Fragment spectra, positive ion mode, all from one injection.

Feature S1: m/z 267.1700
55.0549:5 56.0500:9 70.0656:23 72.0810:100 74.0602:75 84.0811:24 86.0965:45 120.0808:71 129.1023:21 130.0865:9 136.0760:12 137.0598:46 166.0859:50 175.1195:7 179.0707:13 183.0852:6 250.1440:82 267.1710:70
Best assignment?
Ion C14H23N2O3+, likely [M+H]+ of C14H22N2O3; structure open. Class: Phenols. Confidence 0.97. Retention 0.8 min.
Possible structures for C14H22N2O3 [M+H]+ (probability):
  COc1cc(CCC(=O)NCCCCN)ccc1O: 0.51
  COc1ccc(CCC(=O)NCCCCN)cc1O (in silico): 0.04
  other: 0.45
Peak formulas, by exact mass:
  55.0549 = C4H7+
  56.0500 = C3H6N+
  70.0656 = C4H8N+
  72.0810 = C4H10N+
  74.0602 = C3H8NO+
  84.0811 = C5H10N+
  86.0965 = C5H12N+
  120.0808 = C8H10N+
  129.1023 = C6H13N2O+
  130.0865 = C6H12NO2+
  136.0760 = C8H10NO+
  137.0598 = C8H9O2+
  166.0859 = C9H12NO2+
  179.0707 = C10H11O3+ loss of C4H12N2
  250.1440 = C14H20NO3+ loss of NH3
  267.1710 = C14H23N2O3+ (precursor)

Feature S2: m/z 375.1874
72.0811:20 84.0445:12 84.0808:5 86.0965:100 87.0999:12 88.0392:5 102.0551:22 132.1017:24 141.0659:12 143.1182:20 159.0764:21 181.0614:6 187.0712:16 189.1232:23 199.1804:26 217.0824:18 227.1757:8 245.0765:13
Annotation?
Ion C15H27N4O7+, likely [M+H]+ of C15H26N4O7; structure open. Class: Polypeptides. Confidence 0.91. Retention 1.0 min.
Peak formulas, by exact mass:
  72.0811 = C4H10N+
  84.0445 = C4H6NO+
  84.0808 = C5H10N+
  86.0965 = C5H12N+
  88.0392 = C3H6NO2+
  102.0551 = C4H8NO2+
  132.1017 = C6H14NO2+
  141.0659 = C6H9N2O2+
  143.1182 = C7H15N2O+
  159.0764 = C6H11N2O3+
  181.0614 = C8H9N2O3+
  187.0712 = C7H11N2O4+
  189.1232 = C8H17N2O3+
  199.1804 = C11H23N2O+
  217.0824 = C8H13N2O5+
  227.1757 = C12H23N2O2+
  245.0765 = C9H13N2O6+

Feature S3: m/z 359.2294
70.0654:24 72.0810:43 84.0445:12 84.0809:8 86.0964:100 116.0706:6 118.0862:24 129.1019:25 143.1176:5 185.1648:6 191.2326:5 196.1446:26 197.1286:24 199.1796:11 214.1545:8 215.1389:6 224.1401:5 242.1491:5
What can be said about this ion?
Ion C16H31N4O5+, likely [M+H]+ of C16H30N4O5; structure open. Confidence 0.97. Retention 1.4 min.
Possible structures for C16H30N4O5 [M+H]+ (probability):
  Gln-Leu-Val, CC(C)CC(NC(=O)C(N)CCC(N)=O)C(=O)NC(C(=O)O)C(C)C: 0.12
  Gln-Ile-Val, CCC(C)C(NC(=O)C(N)CCC(N)=O)C(=O)NC(C(=O)O)C(C)C: 0.08
  other: 0.80
Peak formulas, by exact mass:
  70.0654 = C4H8N+
  72.0810 = C4H10N+
  84.0445 = C4H6NO+
  84.0809 = C5H10N+
  86.0964 = C5H12N+
  116.0706 = C5H10NO2+
  118.0862 = C5H12NO2+
  129.1019 = C6H13N2O+
  143.1176 = C7H15N2O+
  185.1648 = C10H21N2O+
  196.1446 = C10H18N3O+
  197.1286 = C10H17N2O2+
  199.1796 = C11H23N2O+
  214.1545 = C10H20N3O2+
  215.1389 = C10H19N2O3+
  224.1401 = C11H18N3O2+
  242.1491 = C11H20N3O3+

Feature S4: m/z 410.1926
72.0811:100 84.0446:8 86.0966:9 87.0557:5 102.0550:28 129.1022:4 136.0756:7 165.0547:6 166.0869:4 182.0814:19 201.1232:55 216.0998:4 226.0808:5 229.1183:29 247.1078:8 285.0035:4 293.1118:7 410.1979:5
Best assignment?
Ion C19H28N3O7+, likely [M+H]+ of C19H27N3O7; structure open. Class: Polypeptides. Confidence 0.98. Retention 1.2 min.
Possible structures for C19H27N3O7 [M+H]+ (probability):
  Val-Glu-Tyr, CC(C)C(N)C(=O)NC(CCC(=O)O)C(=O)NC(Cc1ccc(O)cc1)C(=O)O: 0.44
  Glu-Val-Tyr, CC(C)C(NC(=O)C(N)CCC(=O)O)C(=O)NC(Cc1ccc(O)cc1)C(=O)O: 0.05
  other: 0.51
Peak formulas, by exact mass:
  72.0811 = C4H10N+
  84.0446 = C4H6NO+
  86.0966 = C5H12N+
  87.0557 = C3H7N2O+
  102.0550 = C4H8NO2+
  136.0756 = C8H10NO+
  165.0547 = C9H9O3+
  166.0869 = C9H12NO2+
  182.0814 = C9H12NO3+
  201.1232 = C9H17N2O3+
  229.1183 = C10H17N2O4+
  247.1078 = C13H15N2O3+

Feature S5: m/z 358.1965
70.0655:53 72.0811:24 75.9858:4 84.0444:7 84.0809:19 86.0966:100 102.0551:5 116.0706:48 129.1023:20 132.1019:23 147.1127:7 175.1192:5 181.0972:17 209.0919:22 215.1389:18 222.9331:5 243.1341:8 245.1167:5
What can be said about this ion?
Ion C16H28N3O6+, likely [M+H]+ of C16H27N3O6; structure open. Class: Carboxylic acids and derivatives. Confidence 0.96. Retention 0.9 min.
Possible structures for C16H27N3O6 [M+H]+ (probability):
  Pro-Glu-Ile, CCC(C)C(NC(=O)C(CCC(=O)O)NC(=O)C1CCCN1)C(=O)O: 0.12
  Glu-Ile-Pro, CCC(C)C(NC(=O)C(N)CCC(=O)O)C(=O)N1CCCC1C(=O)O: 0.03
  other: 0.85
Peak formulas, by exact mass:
  70.0655 = C4H8N+
  72.0811 = C4H10N+
  84.0444 = C4H6NO+
  84.0809 = C5H10N+
  86.0966 = C5H12N+
  102.0551 = C4H8NO2+
  116.0706 = C5H10NO2+
  129.1023 = C6H13N2O+
  132.1019 = C6H14NO2+
  147.1127 = C6H15N2O2+
  181.0972 = C9H13N2O2+
  209.0919 = C10H13N2O3+
  215.1389 = C10H19N2O3+
  243.1341 = C11H19N2O4+
  245.1167 = C15H17O3+

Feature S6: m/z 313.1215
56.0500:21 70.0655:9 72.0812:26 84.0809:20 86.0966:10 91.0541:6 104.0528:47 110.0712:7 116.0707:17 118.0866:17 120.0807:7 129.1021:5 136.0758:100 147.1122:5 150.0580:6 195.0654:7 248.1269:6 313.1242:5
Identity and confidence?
Ion C14H21N2O4S+, likely [M+H]+ of C14H20N2O4S; structure open. Class: Carboxylic acids and derivatives. Confidence 0.96. Retention 0.8 min.
Possible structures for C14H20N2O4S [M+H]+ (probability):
  Tyr-Met, CSCCC(NC(=O)C(N)Cc1ccc(O)cc1)C(=O)O: 0.09
  Methionyl-tyrosine, CSCCC(N)C(=O)NC(Cc1ccc(O)cc1)C(=O)O: 0.09
  other: 0.82
Peak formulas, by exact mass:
  56.0500 = C3H6N+
  70.0655 = C4H8N+
  72.0812 = C4H10N+
  84.0809 = C5H10N+
  86.0966 = C5H12N+
  91.0541 = C7H7+
  104.0528 = C4H10NS+
  116.0707 = C5H10NO2+
  118.0866 = C5H12NO2+
  120.0807 = C8H10N+
  129.1021 = C6H13N2O+
  136.0758 = C8H10NO+
  147.1122 = C6H15N2O2+
  150.0580 = C5H12NO2S+
  195.0654 = C10H11O4+
  313.1242 = C14H21N2O4S+ (precursor)

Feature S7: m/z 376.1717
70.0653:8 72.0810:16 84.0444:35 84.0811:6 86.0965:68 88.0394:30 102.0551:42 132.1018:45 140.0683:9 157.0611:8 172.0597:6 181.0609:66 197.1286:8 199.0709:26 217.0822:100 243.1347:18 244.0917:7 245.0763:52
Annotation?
Ion C15H26N3O8+, likely [M+H]+ of C15H25N3O8; structure open. Class: Polypeptides. Confidence 0.98. Retention 0.9 min.
Possible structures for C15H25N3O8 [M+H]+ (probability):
  Asp-Glu-Leu, CC(C)CC(NC(=O)C(CCC(=O)O)NC(=O)C(N)CC(=O)O)C(=O)O: 0.10
  Asp-Glu-Ile, CCC(C)C(NC(=O)C(CCC(=O)O)NC(=O)C(N)CC(=O)O)C(=O)O: 0.07
  Glu-Asp-Ile, CCC(C)C(NC(=O)C(CC(=O)O)NC(=O)C(N)CCC(=O)O)C(=O)O: 0.04
  other: 0.79
Peak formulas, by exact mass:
  70.0653 = C4H8N+
  72.0810 = C4H10N+
  84.0444 = C4H6NO+
  84.0811 = C5H10N+
  86.0965 = C5H12N+
  88.0394 = C3H6NO2+
  102.0551 = C4H8NO2+
  132.1018 = C6H14NO2+
  157.0611 = C6H9N2O3+
  172.0597 = C7H10NO4+
  181.0609 = C8H9N2O3+
  197.1286 = C10H17N2O2+
  199.0709 = C8H11N2O4+
  217.0822 = C8H13N2O5+
  243.1347 = C11H19N2O4+
  245.0763 = C9H13N2O6+

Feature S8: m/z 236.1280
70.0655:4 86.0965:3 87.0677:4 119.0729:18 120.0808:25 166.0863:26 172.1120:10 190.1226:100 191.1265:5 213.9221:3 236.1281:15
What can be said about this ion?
Ion C13H18NO3+, likely [M+H]+ of C13H17NO3; structure open. Class: Carboxylic acids and derivatives. Confidence 0.99. Retention 0.8 min.
Possible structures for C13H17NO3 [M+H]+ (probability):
  2-(2-methylpropanoylamino)-3-phenylpropanoic acid, CC(C)C(=O)NC(Cc1ccccc1)C(=O)O: 0.08
  CC(=O)C(C)NC(Cc1ccccc1)C(=O)O (in silico): 0.06
  Phe-C4:0, CCCC(=O)NC(Cc1ccccc1)C(=O)O: 0.05
  other: 0.81
Peak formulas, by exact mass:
  70.0655 = C4H8N+
  119.0729 = C8H9N+•
  120.0808 = C8H10N+
  166.0863 = C9H12NO2+ loss of C4H6O
  172.1120 = C12H14N+ loss of CH2O2 + H2O
  190.1226 = C12H16NO+ loss of CH2O2
  236.1281 = C13H18NO3+ (precursor)

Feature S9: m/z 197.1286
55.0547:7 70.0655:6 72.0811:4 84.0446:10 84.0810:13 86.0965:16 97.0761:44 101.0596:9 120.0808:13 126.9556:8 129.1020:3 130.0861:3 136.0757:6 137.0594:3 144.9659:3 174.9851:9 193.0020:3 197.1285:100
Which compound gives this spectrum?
The ion is C10H17N2O2+. Confidence 0.99. Retention 0.6 min.
Possible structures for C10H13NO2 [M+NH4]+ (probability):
  Salsolinol, CC1NCCc2cc(O)c(O)cc21: 0.37
  other: 0.63
Peak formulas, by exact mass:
  55.0547 = C4H7+
  70.0655 = C4H8N+
  72.0811 = C4H10N+
  84.0446 = C4H6NO+
  84.0810 = C5H10N+
  86.0965 = C5H12N+
  97.0761 = C5H9N2+
  101.0596 = C5H9O2+ loss of C5H8N2
  120.0808 = C8H10N+ loss of C2H7NO2
  129.1020 = C6H13N2O+ loss of C4H4O
  130.0861 = C6H12NO2+ loss of C4H5N
  136.0757 = C8H10NO+ loss of C2H7NO
  137.0594 = C8H9O2+ loss of C2H8N2
  197.1285 = C10H17N2O2+ (precursor)

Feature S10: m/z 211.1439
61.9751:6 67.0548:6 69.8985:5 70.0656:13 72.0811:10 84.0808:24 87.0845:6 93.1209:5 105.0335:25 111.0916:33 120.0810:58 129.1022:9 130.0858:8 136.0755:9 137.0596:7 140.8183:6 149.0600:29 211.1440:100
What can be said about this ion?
The ion is C11H19N2O2+. Confidence 0.92. Retention 0.9 min.
Possible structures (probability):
  Ethyl L-phenylalanate, CCOC(=O)C(N)Cc1ccccc1 as [M+NH4]+: 0.11
  3-methyl-N-(2-oxoazepan-3-yl)but-2-enamide, CC(C)=CC(=O)NC1CCCCNC1=O as [M+H]+: 0.09
  2-methyl-N-(2-oxoazepan-3-yl)but-2-enamide, CC=C(C)C(=O)NC1CCCCNC1=O as [M+H]+: 0.07
  other: 0.73
Peak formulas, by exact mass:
  67.0548 = C5H7+
  70.0656 = C4H8N+
  72.0811 = C4H10N+
  84.0808 = C5H10N+
  105.0335 = C7H5O+
  111.0916 = C6H11N2+
  120.0810 = C8H10N+ loss of C3H9NO2
  129.1022 = C6H13N2O+ loss of C5H6O
  130.0858 = C6H12NO2+ loss of C5H7N
  136.0755 = C8H10NO+ loss of C3H9NO
  137.0596 = C8H9O2+ loss of C3H10N2
  211.1440 = C11H19N2O2+ (precursor)

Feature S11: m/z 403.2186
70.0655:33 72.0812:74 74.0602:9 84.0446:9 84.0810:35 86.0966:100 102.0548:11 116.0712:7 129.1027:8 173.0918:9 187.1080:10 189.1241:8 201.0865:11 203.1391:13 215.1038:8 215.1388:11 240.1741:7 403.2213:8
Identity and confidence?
Ion C17H31N4O7+, likely [M+H]+ of C17H30N4O7; structure open. Confidence 0.94. Retention 0.7 min.
Peak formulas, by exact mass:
  70.0655 = C4H8N+
  72.0812 = C4H10N+
  74.0602 = C3H8NO+
  84.0446 = C4H6NO+
  84.0810 = C5H10N+
  86.0966 = C5H12N+
  102.0548 = C4H8NO2+
  116.0712 = C5H10NO2+
  129.1027 = C6H13N2O+
  173.0918 = C7H13N2O3+
  187.1080 = C8H15N2O3+
  189.1241 = C8H17N2O3+
  201.0865 = C8H13N2O4+
  203.1391 = C9H19N2O3+
  215.1388 = C10H19N2O3+
  403.2213 = C17H31N4O7+ (precursor)

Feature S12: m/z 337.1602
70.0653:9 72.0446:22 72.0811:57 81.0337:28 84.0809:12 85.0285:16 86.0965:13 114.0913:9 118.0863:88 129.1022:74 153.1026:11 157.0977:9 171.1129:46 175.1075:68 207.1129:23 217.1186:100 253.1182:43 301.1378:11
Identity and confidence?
Ion C13H25N2O8+, likely [M+H]+ of C13H24N2O8; structure open. Class: Carboxylic acids and derivatives. Confidence 0.98. Retention 0.4 min.
Possible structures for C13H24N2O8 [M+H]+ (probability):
  CC(C)C(NC(=O)CNC1OC(CO)C(O)C(O)C1O)C(=O)O (in silico): 0.08
  CC(C)C(NC(=O)CNC(C=O)C(O)C(O)C(O)CO)C(=O)O (in silico): 0.03
  CC(C)C(NC(=O)CNC1C(O)OC(CO)C(O)C1O)C(=O)O (in silico): 0.03
  other: 0.86
Peak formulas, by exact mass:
  70.0653 = C4H8N+
  72.0446 = C3H6NO+
  72.0811 = C4H10N+
  81.0337 = C5H5O+
  84.0809 = C5H10N+
  85.0285 = C4H5O2+
  86.0965 = C5H12N+
  114.0913 = C6H12NO+
  118.0863 = C5H12NO2+
  129.1022 = C6H13N2O+
  153.1026 = C8H13N2O+
  157.0977 = C7H13N2O2+
  171.1129 = C8H15N2O2+
  175.1075 = C7H15N2O3+
  207.1129 = C11H15N2O2+
  217.1186 = C9H17N2O4+
  253.1182 = C12H17N2O4+ loss of CH8O4

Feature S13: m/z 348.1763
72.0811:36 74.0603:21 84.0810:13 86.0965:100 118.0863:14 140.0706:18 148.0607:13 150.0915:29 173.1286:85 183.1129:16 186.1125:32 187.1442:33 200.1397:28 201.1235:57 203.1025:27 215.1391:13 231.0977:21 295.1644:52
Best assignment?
Ion C14H26N3O7+, likely [M+H]+ of C14H25N3O7; structure open. Class: Polypeptides. Confidence 0.98. Retention 0.5 min.
Possible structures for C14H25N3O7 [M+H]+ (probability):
  Leu-Ser-Glu, CC(C)CC(N)C(=O)NC(CO)C(=O)NC(CCC(=O)O)C(=O)O: 0.15
  other: 0.85
Peak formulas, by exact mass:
  72.0811 = C4H10N+
  74.0603 = C3H8NO+
  84.0810 = C5H10N+
  86.0965 = C5H12N+
  118.0863 = C5H12NO2+
  140.0706 = C7H10NO2+
  148.0607 = C5H10NO4+
  150.0915 = C9H12NO+
  173.1286 = C8H17N2O2+
  183.1129 = C9H15N2O2+
  186.1125 = C9H16NO3+
  187.1442 = C9H19N2O2+
  200.1397 = C9H18N3O2+
  201.1235 = C9H17N2O3+
  203.1025 = C8H15N2O4+
  215.1391 = C10H19N2O3+
  231.0977 = C9H15N2O5+

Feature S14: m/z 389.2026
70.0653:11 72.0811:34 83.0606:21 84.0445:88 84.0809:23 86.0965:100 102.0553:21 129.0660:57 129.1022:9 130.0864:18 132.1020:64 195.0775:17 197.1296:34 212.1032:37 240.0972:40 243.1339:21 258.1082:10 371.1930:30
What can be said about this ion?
Ion C16H29N4O7+, likely [M+H]+ of C16H28N4O7; structure open. Class: Carboxylic acids and derivatives. Confidence 0.98. Retention 0.8 min.
Possible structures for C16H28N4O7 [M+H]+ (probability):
  Gln-Glu-Leu, CC(C)CC(NC(=O)C(CCC(=O)O)NC(=O)C(N)CCC(N)=O)C(=O)O: 0.34
  Gln-Glu-Ile, CCC(C)C(NC(=O)C(CCC(=O)O)NC(=O)C(N)CCC(N)=O)C(=O)O: 0.09
  Glu-Gln-Leu, CC(C)CC(NC(=O)C(CCC(N)=O)NC(=O)C(N)CCC(=O)O)C(=O)O: 0.08
  other: 0.49
Peak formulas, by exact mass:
  70.0653 = C4H8N+
  72.0811 = C4H10N+
  83.0606 = C4H7N2+
  84.0445 = C4H6NO+
  84.0809 = C5H10N+
  86.0965 = C5H12N+
  102.0553 = C4H8NO2+
  129.0660 = C5H9N2O2+
  129.1022 = C6H13N2O+
  130.0864 = C6H12NO2+
  132.1020 = C6H14NO2+
  212.1032 = C9H14N3O3+
  240.0972 = C10H14N3O4+
  243.1339 = C11H19N2O4+
  258.1082 = C10H16N3O5+
  371.1930 = C16H27N4O6+ loss of H2O

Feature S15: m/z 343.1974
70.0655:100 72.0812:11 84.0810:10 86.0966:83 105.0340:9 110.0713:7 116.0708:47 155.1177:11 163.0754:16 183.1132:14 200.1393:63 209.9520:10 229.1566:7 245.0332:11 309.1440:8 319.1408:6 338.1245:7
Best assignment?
Ion C15H27N4O5+, likely [M+H]+ of C15H26N4O5; structure open. Class: Carboxylic acids and derivatives. Confidence 0.96. Retention 1.4 min.
Possible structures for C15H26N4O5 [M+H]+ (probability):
  Asn-Ile-Pro, CCC(C)C(NC(=O)C(N)CC(N)=O)C(=O)N1CCCC1C(=O)O: 0.11
  Asn-Leu-Pro, CC(C)CC(NC(=O)C(N)CC(N)=O)C(=O)N1CCCC1C(=O)O: 0.06
  other: 0.83
Peak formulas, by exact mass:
  70.0655 = C4H8N+
  72.0812 = C4H10N+
  84.0810 = C5H10N+
  86.0966 = C5H12N+
  105.0340 = C7H5O+
  110.0713 = C5H8N3+
  116.0708 = C5H10NO2+
  155.1177 = C8H15N2O+
  163.0754 = C10H11O2+
  183.1132 = C9H15N2O2+
  200.1393 = C9H18N3O2+

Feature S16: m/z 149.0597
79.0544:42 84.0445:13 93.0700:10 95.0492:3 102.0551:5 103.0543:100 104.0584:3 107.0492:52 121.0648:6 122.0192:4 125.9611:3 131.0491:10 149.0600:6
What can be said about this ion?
Ion C9H9O2+, likely [M+H]+ of C9H8O2; structure open. Confidence 0.98. Retention 0.5 min.
Peak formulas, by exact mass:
  79.0544 = C6H7+ loss of C3H2O2
  93.0700 = C7H9+ loss of C2O2
  103.0543 = C8H7+ loss of CH2O2
  107.0492 = C7H7O+ loss of C2H2O
  121.0648 = C8H9O+ loss of CO
  131.0491 = C9H7O+ loss of H2O
  149.0600 = C9H9O2+ (precursor)

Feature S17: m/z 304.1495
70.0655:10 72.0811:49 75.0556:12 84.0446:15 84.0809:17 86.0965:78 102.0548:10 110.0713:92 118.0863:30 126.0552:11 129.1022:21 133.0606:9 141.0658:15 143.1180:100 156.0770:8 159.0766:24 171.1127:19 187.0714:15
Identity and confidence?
Ion C12H22N3O6+, likely [M+H]+ of C12H21N3O6; structure open. Confidence 0.99. Retention 0.4 min.
Peak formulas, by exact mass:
  70.0655 = C4H8N+
  72.0811 = C4H10N+
  75.0556 = C2H7N2O+
  84.0446 = C4H6NO+
  84.0809 = C5H10N+
  86.0965 = C5H12N+
  102.0548 = C4H8NO2+
  110.0713 = C5H8N3+
  118.0863 = C5H12NO2+
  126.0552 = C6H8NO2+
  129.1022 = C6H13N2O+
  133.0606 = C4H9N2O3+
  141.0658 = C6H9N2O2+
  143.1180 = C7H15N2O+
  156.0770 = C6H10N3O2+
  159.0766 = C6H11N2O3+
  171.1127 = C8H15N2O2+
  187.0714 = C7H11N2O4+

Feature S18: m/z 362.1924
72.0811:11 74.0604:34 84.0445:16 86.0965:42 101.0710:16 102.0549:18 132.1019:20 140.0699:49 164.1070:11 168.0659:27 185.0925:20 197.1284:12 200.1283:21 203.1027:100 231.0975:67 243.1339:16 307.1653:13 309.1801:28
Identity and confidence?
Ion C15H28N3O7+, likely [M+H]+ of C15H27N3O7; structure open. Confidence 0.99. Retention 1.1 min.
Possible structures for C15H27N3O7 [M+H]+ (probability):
  Thr-Glu-Leu, CC(C)CC(NC(=O)C(CCC(=O)O)NC(=O)C(N)C(C)O)C(=O)O: 0.06
  Thr-Glu-Ile, CCC(C)C(NC(=O)C(CCC(=O)O)NC(=O)C(N)C(C)O)C(=O)O: 0.05
  other: 0.89
Peak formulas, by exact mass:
  72.0811 = C4H10N+
  74.0604 = C3H8NO+
  84.0445 = C4H6NO+
  86.0965 = C5H12N+
  101.0710 = C4H9N2O+
  102.0549 = C4H8NO2+
  132.1019 = C6H14NO2+
  140.0699 = C7H10NO2+
  164.1070 = C10H14NO+
  168.0659 = C8H10NO3+
  185.0925 = C8H13N2O3+
  197.1284 = C10H17N2O2+
  200.1283 = C10H18NO3+
  203.1027 = C8H15N2O4+
  231.0975 = C9H15N2O5+
  243.1339 = C11H19N2O4+

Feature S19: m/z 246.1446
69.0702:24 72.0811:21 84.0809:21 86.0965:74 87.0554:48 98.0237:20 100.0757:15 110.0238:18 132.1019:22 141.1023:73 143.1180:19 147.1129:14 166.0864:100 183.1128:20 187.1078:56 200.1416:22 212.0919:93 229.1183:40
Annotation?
Ion C10H20N3O4+, likely [M+H]+ of C10H19N3O4; structure open. Class: Carboxylic acids and derivatives. Confidence 0.97. Retention 0.5 min.
Possible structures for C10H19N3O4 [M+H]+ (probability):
  Asparaginyl-Isoleucine, CCC(C)C(NC(=O)C(N)CC(N)=O)C(=O)O: 0.18
  Asn-Leu, CC(C)CC(NC(=O)C(N)CC(N)=O)C(=O)O: 0.04
  other: 0.78
Peak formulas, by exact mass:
  69.0702 = C5H9+
  72.0811 = C4H10N+
  84.0809 = C5H10N+
  86.0965 = C5H12N+
  87.0554 = C3H7N2O+
  98.0237 = C4H4NO2+
  100.0757 = C5H10NO+
  110.0238 = C5H4NO2+
  132.1019 = C6H14NO2+
  141.1023 = C7H13N2O+
  143.1180 = C7H15N2O+
  147.1129 = C6H15N2O2+ loss of C4H5NO2
  166.0864 = C9H12NO2+ loss of CH8N2O2
  183.1128 = C9H15N2O2+ loss of CH5NO2
  187.1078 = C8H15N2O3+ loss of C2H5NO
  229.1183 = C10H17N2O4+ loss of NH3

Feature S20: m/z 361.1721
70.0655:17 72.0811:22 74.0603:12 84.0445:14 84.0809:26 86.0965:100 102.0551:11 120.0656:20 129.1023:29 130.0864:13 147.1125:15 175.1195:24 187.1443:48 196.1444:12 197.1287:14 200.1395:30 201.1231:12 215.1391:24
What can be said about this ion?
Ion C14H25N4O7+, likely [M+H]+ of C14H24N4O7; structure open. Confidence 0.96. Retention 0.5 min.
Peak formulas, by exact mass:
  70.0655 = C4H8N+
  72.0811 = C4H10N+
  74.0603 = C3H8NO+
  84.0445 = C4H6NO+
  84.0809 = C5H10N+
  86.0965 = C5H12N+
  102.0551 = C4H8NO2+
  120.0656 = C4H10NO3+
  129.1023 = C6H13N2O+
  130.0864 = C6H12NO2+
  147.1125 = C6H15N2O2+
  175.1195 = C6H15N4O2+
  187.1443 = C9H19N2O2+
  196.1444 = C10H18N3O+
  197.1287 = C10H17N2O2+
  200.1395 = C9H18N3O2+
  201.1231 = C9H17N2O3+
  215.1391 = C10H19N2O3+

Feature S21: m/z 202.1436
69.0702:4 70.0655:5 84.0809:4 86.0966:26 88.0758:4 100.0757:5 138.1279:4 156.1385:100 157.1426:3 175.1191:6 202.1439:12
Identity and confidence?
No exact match. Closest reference: 2-methyl-2-(piperidin-1-yl)propanoic acid, CC(C)(C(=O)O)N1CCCCC1 ([M+H]+ 172.1332), shifted by +30.0106 (+CH2O). (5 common, 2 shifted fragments) That gives C10H19NO3 ([M+H]+). Treat the relationship as a lead only. Retention 0.5 min.
Peak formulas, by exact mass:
  69.0702 = C5H9+
  70.0655 = C4H8N+
  84.0809 = C5H10N+
  86.0966 = C5H12N+
  88.0758 = C4H10NO+
  100.0757 = C5H10NO+
  156.1385 = C9H18NO+ loss of CH2O2
  202.1439 = C10H20NO3+ (precursor)

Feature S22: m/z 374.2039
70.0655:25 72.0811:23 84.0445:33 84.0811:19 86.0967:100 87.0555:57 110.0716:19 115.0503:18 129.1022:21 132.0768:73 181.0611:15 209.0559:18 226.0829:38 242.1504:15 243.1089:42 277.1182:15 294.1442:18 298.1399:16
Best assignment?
Ion C15H28N5O6+, likely [M+H]+ of C15H27N5O6; structure open. Class: Polypeptides. Confidence 0.99. Retention 0.6 min.
Possible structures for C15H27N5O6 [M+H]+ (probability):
  Asn-Gln-Ile, CCC(C)C(NC(=O)C(CCC(N)=O)NC(=O)C(N)CC(N)=O)C(=O)O: 0.09
  Asn-Gln-Leu, CC(C)CC(NC(=O)C(CCC(N)=O)NC(=O)C(N)CC(N)=O)C(=O)O: 0.07
  other: 0.84
Peak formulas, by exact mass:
  70.0655 = C4H8N+
  72.0811 = C4H10N+
  84.0445 = C4H6NO+
  84.0811 = C5H10N+
  86.0967 = C5H12N+
  87.0555 = C3H7N2O+
  110.0716 = C5H8N3+
  115.0503 = C4H7N2O2+
  129.1022 = C6H13N2O+
  132.0768 = C4H10N3O2+
  181.0611 = C8H9N2O3+
  226.0829 = C9H12N3O4+
  242.1504 = C11H20N3O3+
  243.1089 = C9H15N4O4+
  277.1182 = C14H17N2O4+ loss of CH11N3O2
  294.1442 = C14H20N3O4+ loss of CH8N2O2
  298.1399 = C13H20N3O5+ loss of C2H8N2O

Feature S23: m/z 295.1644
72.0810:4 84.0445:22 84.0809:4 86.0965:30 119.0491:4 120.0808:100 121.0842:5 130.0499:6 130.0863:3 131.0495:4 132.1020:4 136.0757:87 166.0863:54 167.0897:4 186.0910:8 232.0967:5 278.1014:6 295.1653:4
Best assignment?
C15H22N2O4, [M+H]+: H-Tyr-Leu-OH or an isomer (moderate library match). CC(C)CC(NC(=O)C(N)Cc1ccc(O)cc1)C(=O)O. Compound class: Organic acids and derivatives > Carboxylic acids and derivatives. Retention 1.2 min.
Peak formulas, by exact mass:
  72.0810 = C4H10N+
  84.0445 = C4H6NO+
  84.0809 = C5H10N+
  86.0965 = C5H12N+
  119.0491 = C8H7O+
  120.0808 = C8H10N+
  130.0863 = C6H12NO2+
  132.1020 = C6H14NO2+
  136.0757 = C8H10NO+
  166.0863 = C9H12NO2+
  295.1653 = C15H23N2O4+ (precursor)

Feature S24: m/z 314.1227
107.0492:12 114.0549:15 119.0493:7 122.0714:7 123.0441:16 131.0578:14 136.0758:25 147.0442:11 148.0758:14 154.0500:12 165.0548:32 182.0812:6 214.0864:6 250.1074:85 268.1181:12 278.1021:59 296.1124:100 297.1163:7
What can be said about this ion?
Ion C14H20NO7+, likely [M+H]+ of C14H19NO7; structure open. Class: Carboxylic acids and derivatives. Confidence 1.00. Retention 0.4 min.
Possible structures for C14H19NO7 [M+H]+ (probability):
  O=C(O)C(Cc1ccc(O)cc1)NCC1(O)OCC(O)C1O (in silico): 0.13
  O=C(O)C(Cc1ccc(O)cc1)NCC(=O)C(O)C(O)CO (in silico): 0.06
  other: 0.81
Peak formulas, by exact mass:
  107.0492 = C7H7O+
  114.0549 = C5H8NO2+
  119.0493 = C8H7O+
  123.0441 = C7H7O2+
  136.0758 = C8H10NO+
  147.0442 = C9H7O2+
  148.0758 = C9H10NO+
  154.0500 = C7H8NO3+
  165.0548 = C9H9O3+
  182.0812 = C9H12NO3+
  214.0864 = C13H12NO2+
  250.1074 = C13H16NO4+ loss of CH2O2 + H2O
  268.1181 = C13H18NO5+ loss of CH2O2
  278.1021 = C14H16NO5+ loss of 2 H2O
  296.1124 = C14H18NO6+ loss of H2O

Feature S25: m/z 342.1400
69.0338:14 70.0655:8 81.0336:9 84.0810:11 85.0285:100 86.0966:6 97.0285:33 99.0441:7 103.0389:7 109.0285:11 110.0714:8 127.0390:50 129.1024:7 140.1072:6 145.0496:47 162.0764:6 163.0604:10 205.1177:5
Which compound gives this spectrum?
Ion C12H24NO10+, likely [M+NH4]+ of C12H20O10; structure open. Confidence 0.94. Retention 0.3 min.
Possible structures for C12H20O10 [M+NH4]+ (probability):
  bis-fructose 2',1:2,1'-dianhydride, OCC1OC2(COC3(CO2)OC(CO)C(O)C3O)C(O)C1O: 0.11
  OCC1OC(O)C(O)C(O)C1OC1OC2COC(C2O)C1O: 0.10
  OCC1OC2OCC3(OCC(O)C(O)C3O)OC2C(O)C1O: 0.10
  OCC1OC2OC3C(OC(CO)C(O)C3O)OC2C(O)C1O: 0.10
  OCC1OC2OCC3(OC(CO)C(O)C3O)OC2C(O)C1O: 0.09
  other: 0.50
Peak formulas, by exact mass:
  69.0338 = C4H5O+
  81.0336 = C5H5O+
  85.0285 = C4H5O2+
  97.0285 = C5H5O2+
  99.0441 = C5H7O2+
  103.0389 = C4H7O3+
  109.0285 = C6H5O2+
  127.0390 = C6H7O3+
  145.0496 = C6H9O4+
  162.0764 = C6H12NO4+
  163.0604 = C6H11O5+

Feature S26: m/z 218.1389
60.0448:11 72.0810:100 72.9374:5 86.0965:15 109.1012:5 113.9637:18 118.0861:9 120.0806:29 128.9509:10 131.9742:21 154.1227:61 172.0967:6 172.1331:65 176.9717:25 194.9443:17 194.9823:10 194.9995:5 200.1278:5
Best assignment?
The ion is C10H20NO4+. Class: Carboxylic acids and derivatives. Confidence 1.00. Retention 1.0 min.
Peak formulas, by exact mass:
  60.0448 = C2H6NO+
  72.0810 = C4H10N+
  86.0965 = C5H12N+
  109.1012 = C8H13+
  118.0861 = C5H12NO2+
  120.0806 = C8H10N+ loss of C2H10O4
  154.1227 = C9H16NO+ loss of CH2O2 + H2O
  172.0967 = C8H14NO3+ loss of C2H6O
  172.1331 = C9H18NO2+ loss of CH2O2
  200.1278 = C10H18NO3+ loss of H2O

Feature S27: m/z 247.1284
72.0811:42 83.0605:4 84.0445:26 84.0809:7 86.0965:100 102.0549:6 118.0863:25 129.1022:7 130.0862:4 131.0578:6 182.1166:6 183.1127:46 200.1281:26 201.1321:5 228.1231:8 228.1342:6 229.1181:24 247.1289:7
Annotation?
Ion C10H19N2O5+, likely [M+H]+ of C10H18N2O5; structure open. Class: Carboxylic acids and derivatives. Confidence 0.98. Retention 0.4 min.
Possible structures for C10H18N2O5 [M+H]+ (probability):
  H-glu-val-oh, CC(C)C(NC(=O)C(N)CCC(=O)O)C(=O)O: 0.49
  gamma-glutamylvaline, CC(C)C(NC(=O)CCC(N)C(=O)O)C(=O)O: 0.09
  other: 0.42
Peak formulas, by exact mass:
  72.0811 = C4H10N+
  83.0605 = C4H7N2+
  84.0445 = C4H6NO+
  84.0809 = C5H10N+
  86.0965 = C5H12N+
  102.0549 = C4H8NO2+
  118.0863 = C5H12NO2+
  129.1022 = C6H13N2O+
  130.0862 = C6H12NO2+
  183.1127 = C9H15N2O2+ loss of CH2O2 + H2O
  229.1181 = C10H17N2O4+ loss of H2O
  247.1289 = C10H19N2O5+ (precursor)

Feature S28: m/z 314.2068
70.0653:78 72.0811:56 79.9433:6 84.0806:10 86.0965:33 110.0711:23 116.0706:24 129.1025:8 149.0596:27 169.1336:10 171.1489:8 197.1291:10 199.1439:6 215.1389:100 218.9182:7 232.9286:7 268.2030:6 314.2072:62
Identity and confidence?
Ion C15H28N3O4+, likely [M+H]+ of C15H27N3O4; structure open. Confidence 0.96. Retention 1.0 min.
Possible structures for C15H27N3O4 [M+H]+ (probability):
  Val-Pro-Val, CC(C)C(N)C(=O)N1CCCC1C(=O)NC(C(=O)O)C(C)C: 0.22
  Pro-Val-Val, CC(C)C(NC(=O)C(NC(=O)C1CCCN1)C(C)C)C(=O)O: 0.08
  Val-Val-Pro, CC(C)C(N)C(=O)NC(C(=O)N1CCCC1C(=O)O)C(C)C: 0.06
  other: 0.64
Peak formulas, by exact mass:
  70.0653 = C4H8N+
  72.0811 = C4H10N+
  84.0806 = C5H10N+
  86.0965 = C5H12N+
  110.0711 = C5H8N3+
  116.0706 = C5H10NO2+
  129.1025 = C6H13N2O+
  149.0596 = C9H9O2+
  169.1336 = C9H17N2O+
  171.1489 = C9H19N2O+
  197.1291 = C10H17N2O2+
  199.1439 = C10H19N2O2+
  215.1389 = C10H19N2O3+ loss of C5H9NO
  268.2030 = C14H26N3O2+ loss of CH2O2
  314.2072 = C15H28N3O4+ (precursor)

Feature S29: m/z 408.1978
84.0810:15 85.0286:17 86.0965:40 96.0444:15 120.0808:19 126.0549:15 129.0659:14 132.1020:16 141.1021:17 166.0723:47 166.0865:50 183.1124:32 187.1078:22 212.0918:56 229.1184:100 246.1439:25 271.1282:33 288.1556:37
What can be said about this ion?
Ion C16H30N3O9+, likely [M+H]+ of C16H29N3O9; structure open. Confidence 0.96. Retention 0.7 min.
Possible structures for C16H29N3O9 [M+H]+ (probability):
  CC(C)CC(NC(=O)C(N)CC(=O)NC1OC(CO)C(O)C(O)C1O)C(=O)O (in silico): 0.11
  CCC(C)C(NC(=O)C(N)CC(=O)NC1OC(CO)C(O)C(O)C1O)C(=O)O (in silico): 0.04
  other: 0.85
Peak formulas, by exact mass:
  84.0810 = C5H10N+
  85.0286 = C4H5O2+
  86.0965 = C5H12N+
  96.0444 = C5H6NO+
  120.0808 = C8H10N+
  126.0549 = C6H8NO2+
  129.0659 = C5H9N2O2+
  132.1020 = C6H14NO2+
  141.1021 = C7H13N2O+
  166.0865 = C9H12NO2+
  183.1124 = C9H15N2O2+
  187.1078 = C8H15N2O3+
  212.0918 = C10H14NO4+
  229.1184 = C10H17N2O4+
  246.1439 = C10H20N3O4+
  271.1282 = C12H19N2O5+
  288.1556 = C12H22N3O5+

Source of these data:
Sample origin: Rattus norvegicus
Acquired on: maXis
Study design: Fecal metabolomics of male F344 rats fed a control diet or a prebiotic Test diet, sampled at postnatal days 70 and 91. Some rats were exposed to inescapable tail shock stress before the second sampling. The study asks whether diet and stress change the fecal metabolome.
Material: feces
Method: C18 reverse-phase LC-MS/MS, positive polarity
Project: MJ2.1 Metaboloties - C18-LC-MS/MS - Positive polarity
Tags: MJ2.1 metabolites
